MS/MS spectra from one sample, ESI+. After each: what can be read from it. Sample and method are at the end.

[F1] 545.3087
strong (>30%): 369.1673 [C20H26NaO5+] 489.2458 [C25H38NaO8+ (loss of C4H8)] 545.3092 [C29H46NaO8+ precursor] 313.1035 [C16H18NaO5+]
medium (5-30%): 415.1736 [C21H28NaO7+] 471.2349 [C25H36NaO7+ (loss of C4H10O)] 370.1709 234.0863 [C11H15NaO4+•] 485.2883 [C27H42NaO6+ (loss of C2H4O2)] 57.0703 [C4H9+] 80.9482 490.2495
weak (<5%): 263.1280 [C15H19O4+] 373.2317
Call: Ion C29H46NaO8+, likely [M+Na]+ of C29H46O8; structure open. Confidence 0.96. RT 324 s.

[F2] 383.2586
strong (>30%): 57.0704 [C4H9+] 383.2593 [C25H35O3+ precursor] 297.1851 [C20H25O2+ (loss of C5H10O)]
medium (5-30%): 80.9481 109.1013 [C8H13+] 365.2477 [C25H33O2+ (loss of H2O)] 241.1220 [C16H17O2+] 195.1380 [C12H19O2+] 255.1378 [C17H19O2+]
weak (<5%): 95.0858 [C7H11+] 298.1883
Call: Ion formula C25H35O3+; adduct and structure open. Confidence 0.98. RT 305 s.

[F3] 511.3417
strong (>30%): 233.1537 [C15H21O2+]
medium (5-30%): 277.1794 [C17H25O3+] 423.3258 [C29H43O2+ (loss of C3H4O3)] 395.2586 [C26H35O3+] 221.1174 [C13H17O3+] 511.3435 [C32H47O5+ precursor] 234.1569
Call: Ion C32H47O5+, likely [M+H]+ of C32H46O5; structure open. Confidence 0.93. RT 324 s.

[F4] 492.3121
strong (>30%): 475.2879 [C28H43O4S+ (loss of NH3)] 57.0704 [C4H9+]
medium (5-30%): 476.2906 363.1640 [C20H27O4S+] 419.2262 [C24H35O4S+ (loss of C4H11N)] 413.3260 80.9481 269.1205 [C14H21O3S+] 149.0959 [C10H13O+]
weak (<5%): 184.8877 140.1559
Call: Ion C28H46NO4S+, likely [M+NH4]+ of C28H42O4S; structure open. Class: Benzene and substituted derivatives. Confidence 0.96. RT 316 s.
Candidates for C28H42O4S [M+NH4]+, with the chance of each: 0.35 CC(C)(C)c1cc(S(=O)(=O)c2cc(C(C)(C)C)c(O)c(C(C)(C)C)c2)cc(C(C)(C)C)c1O | 0.65 none of these

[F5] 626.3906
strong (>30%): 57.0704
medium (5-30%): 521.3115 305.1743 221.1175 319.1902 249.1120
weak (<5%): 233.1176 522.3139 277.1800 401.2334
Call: Not annotated. RT 278 s.

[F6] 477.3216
strong (>30%): 57.0704 [C4H9+] 249.1851 [C16H25O2+]
medium (5-30%): 301.1799 [C19H25O3+] 357.2432 [C23H33O3+] 281.1750 [C16H25O4+] 319.1907 [C19H27O4+] 193.1225 [C12H17O2+] 251.1644 [C15H23O3+] 307.2266 [C19H31O3+] 385.2376 441.2993 [C28H41O4+ (loss of 2 H2O)] 245.1177 [C15H17O3+] 167.1066 [C10H15O2+] 305.2479 [C20H33O2+] 375.2540 [C23H35O4+] 183.1014 [C10H15O3+] 447.3483 329.1751 141.0913 [C8H13O2+] 153.0913 [C9H13O2+] 101.0710 459.3112 [C28H43O5+ (loss of H2O)]
Call: Ion formula C28H45O6+; adduct and structure open. Confidence 0.90. RT 304 s.

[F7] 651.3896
strong (>30%): 57.0704 [C4H9+] 651.3899 [C39H55O8+ precursor]
medium (5-30%): 549.3209 [C34H45O6+] 565.3184 [C34H45O7+ (loss of C5H10O)] 181.1221 [C11H17O2+] 149.1327 [C11H17+] 109.1013 [C8H13+] 463.2487 [C29H35O5+] 139.1122 [C9H15O+] 59.0608 311.1279 [C19H19O4+] 139.0754 [C8H11O2+] 367.1912 [C23H27O4+]
weak (<5%): 315.1607 [C19H23O4+]
Call: Level 4: C39H55O8+. RT 318 s.

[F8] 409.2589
strong (>30%): 57.0704 [C4H9+] 369.2044
medium (5-30%): 381.2645 [C22H37O5+ (loss of CO)] 249.1850 [C16H25O2+] 267.1956 [C16H27O3+] 97.0652 [C6H9O+] 169.1228 [C10H17O2+] 165.1282 [C11H17O+] 409.2610 [C23H37O6+ precursor] 363.2530 [C22H35O4+ (loss of CH2O2)] 291.1953 [C18H27O3+] 167.1066 [C10H15O2+] 375.2546 127.0754 [C7H11O2+]
weak (<5%): 235.1331 [C14H19O3+]
Call: Ion formula C23H37O6+; adduct and structure open. Confidence 0.97. RT 283 s.

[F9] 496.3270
strong (>30%): 57.0704 [C4H9+]
medium (5-30%): 289.1802 [C18H25O3+] 205.1225 [C13H17O2+] 261.1116 [C15H17O4+] 233.1178 [C14H17O3+] 271.1693 [C18H23O2+] 317.1749 335.1852 [C19H27O5+] 215.1069 [C14H15O2+] 243.1738 [C17H23O+] 371.1677
weak (<5%): 293.1367 80.9481 245.1535 [C16H21O2+]
Call: Ion C27H46NO7+, likely [M+NH4]+ of C27H42O7; structure open. Confidence 0.94. RT 278 s.

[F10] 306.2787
strong (>30%): 95.0856 [C7H11+] 81.0701 [C6H9+] 109.1013 [C8H13+] 289.2520 [C20H33O+ (loss of NH3)] 67.0546 [C5H7+] 306.2776 [C20H36NO+ precursor] 80.9480 123.1169 [C9H15+]
medium (5-30%): 121.1014 [C9H13+] 107.0705 89.0598 135.1168 [C10H15+] 271.2420 [C20H31+ (loss of H2O + NH3)] 107.0855 [C8H11+] 57.0703 [C4H9+] 93.0699 [C7H9+] 149.1327 [C11H17+] 69.0702 [C5H9+] 133.1009 [C10H13+] 137.1326 [C10H17+] 147.1168 [C11H15+] 83.0856 [C6H11+]
Call: Ion formula C20H36NO+; adduct and structure open. Confidence 0.99. RT 314 s.

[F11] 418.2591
strong (>30%): 57.0704 [C4H9+] 317.1749 [C19H25O4+]
medium (5-30%): 401.2327 [C24H33O5+ (loss of NH3)] 299.1638 [C19H23O3+] 327.1595 355.2274 [C23H31O3+ (loss of CH5NO2)] 261.1122 [C15H17O4+] 383.2225 [C24H31O4+ (loss of H2O + NH3)] 243.1015 [C15H15O3+] 271.0967
weak (<5%): 345.1703 [C20H25O5+ (loss of C4H11N)] 217.0858 [C13H13O3+] 165.0547 [C9H9O3+] 318.1780
Call: Tentative composition C24H36NO5+. Confidence 0.81. RT 280 s.

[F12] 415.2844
strong (>30%): 311.2000 [C21H27O2+] 57.0704 [C4H9+] 397.2740 [C26H37O3+ (loss of H2O)]
medium (5-30%): 195.1381 [C12H19O2+] 255.1379 [C17H19O2+] 312.2034 109.1013 [C8H13+] 398.2772 151.1484 [C11H19+] 167.1433 [C11H19O+] 139.0755 [C8H11O2+] 149.1327 [C11H17+]
weak (<5%): 95.0856 [C7H11+]
Call: Ion formula C26H39O4+; adduct and structure open. Confidence 1.00. RT 311 s.

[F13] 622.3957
strong (>30%): 57.0704 [C4H9+] 531.3321 [C31H47O7+ (loss of C3H9NO2)]
medium (5-30%): 285.1844 [C19H25O2+] 471.3111 [C29H43O5+] 369.2432 [C24H33O3+] 303.1220 [C17H19O5+] 313.1791 [C20H25O3+] 229.1224 [C15H17O2+] 343.2278 [C22H31O3+] 532.3367 201.1279 [C14H17O+] 219.0659 [C12H11O4+] 331.1911 [C20H27O4+]
weak (<5%): 211.1115 [C15H15O+] 385.2377 [C24H33O4+] 97.0648 [C6H9O+] 247.0593 [C13H11O5+] 267.1759 [C19H23O+] 301.1805 [C19H25O3+] 257.1174 [C16H17O3+] 351.2307 489.2794
Call: Ion C34H56NO9+, likely [M+NH4]+ of C34H52O9; structure open. Confidence 0.98. RT 305 s.

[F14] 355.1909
strong (>30%): 239.1070 [C16H15O2+] 271.1329 [C17H19O3+ (loss of C5H8O)] 57.0704 [C4H9+]
medium (5-30%): 237.1277 [C17H17O+] 355.1910 [C22H27O4+ precursor] 255.1018 [C16H15O3+] 211.1119 [C15H15O+] 240.1109 299.1277 [C18H19O4+ (loss of C4H8)] 195.0808 [C14H11O+] 69.0703 [C5H9+] 224.0835 227.1073 [C15H15O2+]
weak (<5%): 256.1089 327.1947 [C21H27O3+ (loss of CO)] 253.1224 [C17H17O2+] 287.1283 [C17H19O4+ (loss of C5H8)]
Call: Ion formula C22H27O4+; adduct and structure open. Confidence 0.95. RT 296 s.

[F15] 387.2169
strong (>30%): 215.0706 [C13H11O3+] 275.0915 [C15H15O5+] 57.0704 [C4H9+] 247.0968 [C14H15O4+]
medium (5-30%): 331.1539 [C19H23O5+ (loss of C4H8)] 275.1271 [C16H19O4+] 257.0802 [C15H13O4+] 369.2454 123.0441 [C7H7O2+] 283.1689 [C19H23O2+] 232.0724 [C13H12O4+•] 345.2063 [C21H29O4+ (loss of C2H2O)] 329.1747 [C20H25O4+ (loss of C3H6O)] 327.1943 [C21H27O3+ (loss of C2H4O2)] 369.2037 229.0862 [C14H13O3+] 150.0291 387.2173 [C23H31O5+ precursor] 331.1905 [C20H27O4+ (loss of C3H4O)] 276.0955 187.0759 [C12H11O2+] 319.1547 [C18H23O5+ (loss of C5H8)]
Call: Ion formula C23H31O5+; adduct and structure open. Confidence 0.93. RT 297 s.

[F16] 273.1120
strong (>30%): 273.1129 [C16H17O4+ precursor] 245.1174 [C15H17O3+ (loss of CO)] 240.1101 217.1227 [C14H17O2+ (loss of C2O2)] 57.0704 [C4H9+] 227.1067 [C15H15O2+ (loss of CH2O2)] 199.1115 [C14H15O+ (loss of C2H2O3)] 135.0441 [C8H7O2+] 161.0602 [C10H9O2+]
medium (5-30%): 255.1028 [C16H15O3+ (loss of H2O)] 81.0703 [C6H9+] 217.0871 [C13H13O3+ (loss of C3H4O)] 189.1290 83.0862 [C6H11+] 69.0706 [C5H9+] 71.0861 [C5H11+] 109.0652 [C7H9O+] 171.1172 [C13H15+] 175.1132 189.0905 [C12H13O2+ (loss of C4H4O2)] 85.1015 230.0942
Call: Ion formula C16H17O4+; adduct and structure open. Confidence 1.00. RT 295 s.

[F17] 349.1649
strong (>30%): 273.1487 [C17H21O3+ (loss of C2H4O3)] 57.0704 [C4H9+] 217.0865 [C13H13O3+]
medium (5-30%): 205.1229 [C13H17O2+] 177.0914 [C11H13O2+] 303.1591 [C18H23O4+ (loss of CH2O2)] 121.0650 [C8H9O+] 189.0913 [C12H13O2+] 275.1629 149.0967 [C10H13O+] 219.1024 [C13H15O3+]
weak (<5%): 80.9481 331.2614
Call: Ion formula C19H25O6+; adduct and structure open. Confidence 0.99. RT 277 s.

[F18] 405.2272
strong (>30%): 57.0704 [C4H9+] 387.2167 [C23H31O5+ (loss of H2O)]
medium (5-30%): 289.1435 [C17H21O4+] 185.1535 [C11H21O2+] 233.0809 [C13H13O4+] 288.1367 388.2204
weak (<5%): 269.1184 221.0823 319.1541 [C18H23O5+ (loss of C5H10O)]
Call: Ion formula C23H33O6+; adduct and structure open. Confidence 0.97. RT 313 s.

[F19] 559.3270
strong (>30%): 57.0704 [C4H9+] 531.3315 [C31H47O7+ (loss of CO)]
medium (5-30%): 325.1795 [C21H25O3+] 285.1850 [C19H25O2+] 369.2426 [C24H33O3+] 381.2432 [C25H33O3+] 343.2271 [C22H31O3+] 471.3098 [C29H43O5+ (loss of C3H4O3)] 313.1783 229.1227 [C15H17O2+] 201.1281 [C14H17O+] 399.2527 [C25H35O4+] 271.1688 [C18H23O2+] 199.1115 [C14H15O+] 357.2429 [C23H33O3+]
weak (<5%): 269.1541 [C18H21O2+] 211.1121 [C15H15O+] 227.1065 [C15H15O2+] 301.1789 [C19H25O3+] 267.1741 [C19H23O+] 532.3361 283.1688 [C19H23O2+]
Call: Ion formula C32H47O8+; adduct and structure open. Class: Prenol lipids. Confidence 0.97. RT 306 s.

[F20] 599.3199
strong (>30%): 599.3196 [C32H48NaO9+ precursor]
medium (5-30%): 57.0704 [C4H9+] 283.0938 [C15H16NaO4+] 255.0993 [C14H16NaO3+] 267.0991 [C15H16NaO3+] 343.1158 [C17H20NaO6+] 137.0575 [C6H10NaO2+] 227.0320 [C11H8NaO4+] 245.1176 [C15H17O3+]
weak (<5%): 284.0988 287.0530 [C13H12NaO6+] 539.2997 [C30H44NaO7+ (loss of C2H4O2)] 483.2369 [C26H36NaO7+] 427.1738 [C22H28NaO7+] 381.1678 [C21H26NaO5+] 273.1844 [C18H25O2+] 275.1271 219.0660 [C12H11O4+] 313.1781 [C18H26NaO3+] 325.1072 [C19H17O5+] 233.1172 [C14H17O3+] 239.1048 [C14H16NaO2+]
Call: Ion C32H48NaO9+, likely [M+Na]+ of C32H48O9; structure open. Confidence 0.96. RT 305 s.

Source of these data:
Source given for the study: environmental samples
Acquired on: Q Exactive
Preparation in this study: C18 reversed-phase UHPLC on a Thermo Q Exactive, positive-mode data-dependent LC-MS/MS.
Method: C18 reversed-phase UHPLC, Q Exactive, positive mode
Project: EMP 500 Metabolomics
MassIVE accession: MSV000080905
